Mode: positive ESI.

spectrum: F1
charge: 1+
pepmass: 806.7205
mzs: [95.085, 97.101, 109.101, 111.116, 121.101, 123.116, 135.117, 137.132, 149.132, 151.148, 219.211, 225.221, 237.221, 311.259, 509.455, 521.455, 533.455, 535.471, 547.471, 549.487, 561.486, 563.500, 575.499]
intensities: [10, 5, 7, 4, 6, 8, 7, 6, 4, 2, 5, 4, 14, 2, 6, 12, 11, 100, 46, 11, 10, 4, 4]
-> [M+NH4]+ of TG 47:2, C50H92O6 (rule-based lipid annotation). Sum composition; the individual chains are not resolved. Retention 27.1 min.

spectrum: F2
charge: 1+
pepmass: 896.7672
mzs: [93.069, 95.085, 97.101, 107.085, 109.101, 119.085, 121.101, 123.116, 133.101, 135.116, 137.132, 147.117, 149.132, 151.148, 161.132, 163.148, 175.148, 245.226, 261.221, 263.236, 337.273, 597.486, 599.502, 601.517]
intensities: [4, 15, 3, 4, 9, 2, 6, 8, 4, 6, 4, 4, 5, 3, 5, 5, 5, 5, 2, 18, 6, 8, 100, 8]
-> [M+NH4]+ of TG 54:6, C57H98O6 (rule-based lipid annotation). Retention 27.1 min.

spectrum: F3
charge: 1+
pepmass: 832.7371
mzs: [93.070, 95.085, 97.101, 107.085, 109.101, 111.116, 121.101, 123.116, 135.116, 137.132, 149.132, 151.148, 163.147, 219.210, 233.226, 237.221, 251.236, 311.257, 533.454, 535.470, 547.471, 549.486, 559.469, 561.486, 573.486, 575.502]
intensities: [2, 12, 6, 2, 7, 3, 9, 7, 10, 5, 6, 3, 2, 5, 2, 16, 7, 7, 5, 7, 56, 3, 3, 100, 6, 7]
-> Lipid: TG 49:3 (C52H94O6, [M+NH4]+). Only the total of carbons and double bonds is known. Retention 27.1 min.

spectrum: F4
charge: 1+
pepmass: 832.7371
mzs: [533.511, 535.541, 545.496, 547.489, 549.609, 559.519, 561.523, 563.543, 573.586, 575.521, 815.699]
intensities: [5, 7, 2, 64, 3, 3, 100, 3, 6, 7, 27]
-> Tentative composition C52H98NO6+. Retention 27.1 min.

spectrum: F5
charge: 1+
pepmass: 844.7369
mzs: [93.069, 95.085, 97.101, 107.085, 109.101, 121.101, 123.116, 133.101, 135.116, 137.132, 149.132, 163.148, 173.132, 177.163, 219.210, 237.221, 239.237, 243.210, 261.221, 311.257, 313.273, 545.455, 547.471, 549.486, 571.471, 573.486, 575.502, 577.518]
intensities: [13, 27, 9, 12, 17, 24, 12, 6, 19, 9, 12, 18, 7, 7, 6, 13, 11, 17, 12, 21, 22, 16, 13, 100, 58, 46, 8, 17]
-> triacylglycerol; TG 50:4; C53H94O6; [M+NH4]+. Retention 27.2 min.

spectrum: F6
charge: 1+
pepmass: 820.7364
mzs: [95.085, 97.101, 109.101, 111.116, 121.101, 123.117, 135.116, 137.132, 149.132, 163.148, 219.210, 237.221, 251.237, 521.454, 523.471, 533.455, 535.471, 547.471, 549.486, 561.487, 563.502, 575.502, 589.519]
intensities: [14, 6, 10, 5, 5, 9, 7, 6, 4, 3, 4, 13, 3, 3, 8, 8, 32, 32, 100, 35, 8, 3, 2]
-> [M+NH4]+ of TG 48:2, C51H94O6 (rule-based lipid annotation). Sum composition; the individual chains are not resolved. Retention 27.2 min.

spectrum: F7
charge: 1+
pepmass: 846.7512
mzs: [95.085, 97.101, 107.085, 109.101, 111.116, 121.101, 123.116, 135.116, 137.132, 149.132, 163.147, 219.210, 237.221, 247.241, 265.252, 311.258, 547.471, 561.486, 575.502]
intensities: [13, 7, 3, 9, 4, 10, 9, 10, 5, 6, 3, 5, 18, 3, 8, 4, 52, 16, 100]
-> triacylglycerol; TG 50:3; C53H96O6; [M+NH4]+. Only the total of carbons and double bonds is known. Retention 27.3 min.

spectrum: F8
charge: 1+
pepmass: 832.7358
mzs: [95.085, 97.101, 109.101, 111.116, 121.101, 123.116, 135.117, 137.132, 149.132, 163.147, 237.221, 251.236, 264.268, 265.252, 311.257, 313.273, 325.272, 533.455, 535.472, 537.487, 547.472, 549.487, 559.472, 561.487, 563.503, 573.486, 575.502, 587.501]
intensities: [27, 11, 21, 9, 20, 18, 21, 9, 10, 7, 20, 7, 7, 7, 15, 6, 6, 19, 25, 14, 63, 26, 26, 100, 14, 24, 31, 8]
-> Lipid: TG 49:3 (C52H94O6, [M+NH4]+). Sum composition; the individual chains are not resolved. Retention 27.3 min.

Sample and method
Source given for the study: soil microbial community
Mass spectrometer: LTQ Orbitrap Velos Pro
Sample metadata: treatment: rewetting with water to 19% gravimetric water; time: 10 min after wet-up; method: LC-MS/MS positive mode, reversed-phase lipidomics; material: arid grassland soil
Project: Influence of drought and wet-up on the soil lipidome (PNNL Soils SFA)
Keywords: soil lipidomics, drought, wet-up
